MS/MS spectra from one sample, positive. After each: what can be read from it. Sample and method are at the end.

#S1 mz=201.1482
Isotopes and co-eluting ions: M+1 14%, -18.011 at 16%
strong (>30%): 67.054 [C5H7+ (loss of C6H14O3)] 69.033 [C4H5O+ (loss of C7H16O2)] 69.070 [C5H9+ (loss of C6H12O3)] 81.070 [C6H9+ (loss of C5H12O3)] 109.101 [C8H13+ (loss of C3H8O3)] 123.117 [C9H15+ (loss of C2H6O3)] 125.096 [C8H13O+ (loss of C3H8O2)]
medium (5-30%): 55.054 [C4H7+ (loss of C7H14O3)] 71.049 [C4H7O+ (loss of C7H14O2)] 79.054 [C6H7+ (loss of C5H14O3)] 85.065 [C5H9O+ (loss of C6H12O2)] 91.054 [C7H7+ (loss of C4H14O3)] 95.049 [C6H7O+ (loss of C5H14O2)] 95.085 [C7H11+ (loss of C4H10O3)] 107.086 [C8H11+ (loss of C3H10O3)] 118.920 127.112 [C8H15O+ (loss of C3H6O2)] 136.931 151.111 [C10H15O+ (loss of CH6O2)] 154.941 169.122 [C10H17O2+ (loss of CH4O)] 172.952
-> Ion C11H21O3+, likely [M+H]+ of C11H20O3; structure open. (p = 0.95). RT = 6.6 min Energy setting: 60.

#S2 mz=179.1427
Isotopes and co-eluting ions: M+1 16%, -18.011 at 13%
strong (>30%): 91.054 [C7H7+ (loss of C5H12O)] 109.065 [C7H9O+ (loss of C5H10)] 119.049 121.101 [C9H13+ (loss of C3H6O)] 147.044 161.133 [C12H17+ (loss of H2O)] 179.143 [C12H19O+ precursor]
medium (5-30%): 65.039 [C5H5+ (loss of C7H14O)] 67.054 [C5H7+ (loss of C7H12O)] 69.034 [C4H5O+ (loss of C8H14)] 79.054 [C6H7+ (loss of C6H12O)] 81.070 [C6H9+ (loss of C6H10O)] 93.070 [C7H9+ (loss of C5H10O)] 95.049 [C6H7O+ (loss of C6H12)] 95.085 [C7H11+ (loss of C5H8O)] 105.070 [C8H9+ (loss of C4H10O)] 107.085 [C8H11+ (loss of C4H8O)] 119.086 [C9H11+ (loss of C3H8O)] 123.080 [C8H11O+ (loss of C4H8)] 133.101 [C10H13+ (loss of C2H6O)] 135.117 [C10H15+ (loss of C2H4O)] 161.060
-> Ion formula C12H19O+; adduct and structure open. (p = 1.00). RT = 6.6 min Energy setting: 60.

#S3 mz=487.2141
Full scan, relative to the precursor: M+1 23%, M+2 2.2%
strong (>30%): 487.214 [C21H36NaO11+ precursor]
medium (5-30%): 355.173 [C16H28NaO7+ (loss of C5H8O4)]
weak (<5%): 317.085 333.081 [C13H17O10+ (loss of C8H19NaO)]
-> Ion formula C21H36NaO11+; adduct and structure open. (p = 0.97). RT = 6.7 min Energy setting: 60.

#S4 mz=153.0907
strong (>30%): 79.054 [C6H7+ (loss of C3H6O2)] 84.960 88.952 91.054 [C7H7+ (loss of C2H6O2)] 107.085 [C8H11+ (loss of CH2O2)] 111.023 135.080 [C9H11O+ (loss of H2O)] 153.091 [C9H13O2+ precursor]
medium (5-30%): 56.965 60.958 65.039 [C5H5+ (loss of C4H8O2)] 67.054 [C5H7+ (loss of C4H6O2)] 78.997 81.070 [C6H9+ (loss of C3H4O2)] 93.070 [C7H9+ (loss of C2H4O2)] 95.085 [C7H11+ (loss of C2H2O2)] 97.007 105.070 [C8H9+ (loss of CH4O2)] 106.963 109.101 [C8H13+ (loss of CO2)] 125.039 135.116
-> Ion formula C9H13O2+; adduct and structure open. (p = 0.98). RT = 6.7 min Energy setting: 60.

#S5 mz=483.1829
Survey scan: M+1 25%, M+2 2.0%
strong (>30%): 317.084 [C11H18NaO9+ (loss of C10H14O2)] 483.183 [C21H32NaO11+ precursor]
medium (5-30%): 318.088
weak (<5%): 67.054 73.028 85.028 91.054 107.085 109.101 185.042 229.069 [C8H14NaO6+]
-> Ion C21H32NaO11+, likely [M+Na]+ of C21H32O11; structure open. (p = 0.99). RT = 6.7 min Energy setting: 60.
Ranked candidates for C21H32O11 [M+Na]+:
- C=C(C)C1CC=C(C(=O)OC2OC(COC3OCC(O)C(O)C3O)C(O)C(O)C2O)CC1 (0.16)
- CC1(C)C2CC=C(C(=O)OC3OC(COC4OCC(O)C(O)C4O)C(O)C(O)C3O)C1C2 (0.04)
- other (0.80)

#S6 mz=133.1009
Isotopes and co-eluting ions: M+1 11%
strong (>30%): 105.070 [C8H9+ (loss of C2H4)] 133.101 [C10H13+ precursor]
medium (5-30%): 79.054 [C6H7+ (loss of C4H6)] 91.054 [C7H7+ (loss of C3H6)] 103.054 [C8H7+ (loss of C2H6)] 115.054 117.070 [C9H9+ (loss of CH4)] 118.078 [C9H10+•]
weak (<5%): 55.054 65.038 [C5H5+ (loss of C5H8)] 67.054 68.982 77.038 [C6H5+ (loss of C4H8)] 86.993 93.070 [C7H9+ (loss of C3H4)] 95.049 105.003 105.045 107.085 116.062 119.019 131.085
-> Ion formula C10H13+; adduct and structure open. Class: Benzene and substituted derivatives. (p = 1.00). RT = 6.7 min Energy setting: 60.

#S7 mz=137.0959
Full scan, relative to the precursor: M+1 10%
strong (>30%): 107.049 [C7H7O+ (loss of C2H6)] 122.072 [C8H10O+•] 137.096 [C9H13O+ precursor]
medium (5-30%): 67.054 [C5H7+ (loss of C4H6O)] 79.054 [C6H7+ (loss of C3H6O)] 81.070 [C6H9+ (loss of C3H4O)] 91.054 [C7H7+ (loss of C2H6O)] 95.049 [C6H7O+ (loss of C3H6)] 105.045 109.101 [C8H13+ (loss of CO)] 119.085 [C9H11+ (loss of H2O)] 121.065 [C8H9O+ (loss of CH4)]
weak (<5%): 65.038 69.033 77.038 [C6H5+ (loss of C3H8O)] 93.070 [C7H9+ (loss of C2H4O)] 94.078 95.085 [C7H11+ (loss of C2H2O)] 103.054 104.062 117.070 135.080
-> Ion formula C9H13O+; adduct and structure open. (p = 1.00). RT = 6.7 min Energy setting: 60.

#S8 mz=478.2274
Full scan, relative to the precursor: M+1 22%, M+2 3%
strong (>30%): 57.034 [C3H5O+] 69.033 [C4H5O+] 73.028 [C3H5O2+] 85.028 [C4H5O2+] 93.070 [C7H9+] 97.028 [C5H5O2+] 121.101 133.049
medium (5-30%): 55.018 [C3H3O+] 61.028 [C2H5O2+] 71.013 [C3H3O2+] 79.054 [C6H7+] 81.033 [C5H5O+] 87.044 [C4H7O2+] 91.054 [C7H7+] 95.049 [C6H7O+] 105.070 [C8H9+] 115.039 [C5H7O3+] 127.039 [C6H7O3+] 139.112 145.049 167.107
-> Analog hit: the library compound | CC1(C)C2CC=C(COC3OC(COC4OCC(O)(CO)C4O)C(O)C(O)C3O)C1C2 | [M+NH4]+ | delta +13.9793 | +O -H2. Likely C21H32O11, observed as [M+NH4]+. The link is tentative. RT = 6.7 min Energy setting: 60.

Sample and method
Source: Quercus ilex
Mass spectrometer: Thermo Q Exactive Orbitrap
Run details: time: day 12; treatment: combined stress (P. cinnamomi inoculation plus drought); material: leaf; method: positive mode; chromatography: Reversed phase; ACQUITY UPLC BEH C18 (100 x 2.1mm,1.7um)
Title: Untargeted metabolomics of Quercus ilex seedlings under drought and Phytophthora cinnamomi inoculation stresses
